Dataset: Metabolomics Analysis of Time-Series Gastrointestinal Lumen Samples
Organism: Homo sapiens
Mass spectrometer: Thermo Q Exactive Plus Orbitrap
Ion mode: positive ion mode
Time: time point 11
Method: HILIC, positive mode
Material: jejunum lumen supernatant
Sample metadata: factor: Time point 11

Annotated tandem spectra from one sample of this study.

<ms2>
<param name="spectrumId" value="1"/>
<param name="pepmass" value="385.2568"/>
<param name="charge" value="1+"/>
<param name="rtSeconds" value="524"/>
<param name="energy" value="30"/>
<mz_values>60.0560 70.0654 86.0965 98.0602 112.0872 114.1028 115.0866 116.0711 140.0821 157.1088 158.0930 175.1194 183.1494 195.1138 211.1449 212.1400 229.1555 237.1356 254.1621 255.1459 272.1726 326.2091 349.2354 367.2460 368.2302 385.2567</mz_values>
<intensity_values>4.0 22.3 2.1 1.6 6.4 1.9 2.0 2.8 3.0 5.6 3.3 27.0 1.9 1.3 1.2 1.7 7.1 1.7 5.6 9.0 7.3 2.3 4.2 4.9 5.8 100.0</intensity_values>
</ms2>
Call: Likely formula C17H32N6O4 ([M+H]+, ion C17H33N6O4+). Confidence 0.97.
Ranked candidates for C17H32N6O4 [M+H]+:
18% leucylprolylarginine, CC(C)CC(N)C(=O)N1CCCC1C(=O)NC(CCCN=C(N)N)C(=O)O
12% Ile-Pro-Arg, CCC(C)C(N)C(=O)N1CCCC1C(=O)NC(CCCN=C(N)N)C(=O)O
70% other
Fragment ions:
70.0654 C4H8N+
86.0965 C5H12N+
98.0602 C5H8NO+
112.0872 C5H10N3+
114.1028 C5H12N3+
115.0866 C5H11N2O+
116.0711 C5H10NO2+
140.0821 C6H10N3O+
157.1088 C6H13N4O+
158.0930 C6H12N3O2+
175.1194 C6H15N4O2+
183.1494 C10H19N2O+
195.1138 C10H15N2O2+
211.1449 C11H19N2O2+
212.1400 C10H18N3O2+
229.1555 C11H21N2O3+
237.1356 C11H17N4O2+
254.1621 C11H20N5O2+
255.1459 C11H19N4O3+
272.1726 C11H22N5O3+
326.2091 C16H28N3O4+
349.2354 C17H29N6O2+
367.2460 C17H31N6O3+
368.2302 C17H30N5O4+
385.2567 precursor

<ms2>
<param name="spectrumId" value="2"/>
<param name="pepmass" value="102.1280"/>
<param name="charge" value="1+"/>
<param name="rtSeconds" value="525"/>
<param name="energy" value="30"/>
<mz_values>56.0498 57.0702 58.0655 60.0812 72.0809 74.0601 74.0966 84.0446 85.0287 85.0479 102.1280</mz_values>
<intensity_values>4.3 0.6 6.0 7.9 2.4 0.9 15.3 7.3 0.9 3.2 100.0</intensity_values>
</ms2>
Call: The ion is C6H16N+. Confidence 1.00.
Fragment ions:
58.0655 C3H8N+
60.0812 C3H10N+
72.0809 C4H10N+
74.0966 C4H12N+
102.1280 precursor

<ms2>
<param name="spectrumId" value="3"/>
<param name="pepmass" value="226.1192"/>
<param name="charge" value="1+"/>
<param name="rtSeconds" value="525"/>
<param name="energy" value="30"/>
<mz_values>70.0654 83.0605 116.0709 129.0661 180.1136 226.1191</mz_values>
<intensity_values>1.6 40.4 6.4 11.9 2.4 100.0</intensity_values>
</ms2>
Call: The ion is C10H16N3O3+. Class: Carboxylic acids and derivatives. Confidence 1.00.
Fragment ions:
83.0605 C4H7N2+
116.0709 C5H10NO2+
129.0661 C5H9N2O2+
180.1136 C9H14N3O+
226.1191 precursor

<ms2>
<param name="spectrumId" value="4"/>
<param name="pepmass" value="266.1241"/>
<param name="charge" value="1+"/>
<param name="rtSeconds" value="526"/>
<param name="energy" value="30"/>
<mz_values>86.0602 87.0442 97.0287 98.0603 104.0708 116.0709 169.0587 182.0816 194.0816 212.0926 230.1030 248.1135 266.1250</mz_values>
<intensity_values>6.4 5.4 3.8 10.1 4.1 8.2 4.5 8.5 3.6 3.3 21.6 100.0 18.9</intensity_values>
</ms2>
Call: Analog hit: a known compound | O=CC(NCC(O)CO)C(O)C(O)C(O)CO | [M+H]+ | delta +12.0000 | +C. That gives C10H19NO7 ([M+H]+). The link is tentative.
Fragment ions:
86.0602 C4H8NO+
97.0287 C5H5O2+
98.0603 C5H8NO+
104.0708 C4H10NO2+
116.0709 C5H10NO2+
182.0816 C9H12NO3+
194.0816 C10H12NO3+
212.0926 C10H14NO4+
230.1030 C10H16NO5+
248.1135 C10H18NO6+
266.1250 precursor

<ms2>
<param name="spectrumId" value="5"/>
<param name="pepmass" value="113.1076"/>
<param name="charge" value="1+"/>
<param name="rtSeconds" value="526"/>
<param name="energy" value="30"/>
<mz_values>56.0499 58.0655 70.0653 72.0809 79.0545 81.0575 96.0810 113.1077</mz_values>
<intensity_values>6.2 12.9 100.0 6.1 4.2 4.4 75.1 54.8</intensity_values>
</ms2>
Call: The ion is C6H13N2+. Confidence 1.00.
Fragment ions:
56.0499 C3H6N+
58.0655 C3H8N+
70.0653 C4H8N+
72.0809 C4H10N+
96.0810 C6H10N+
113.1077 precursor
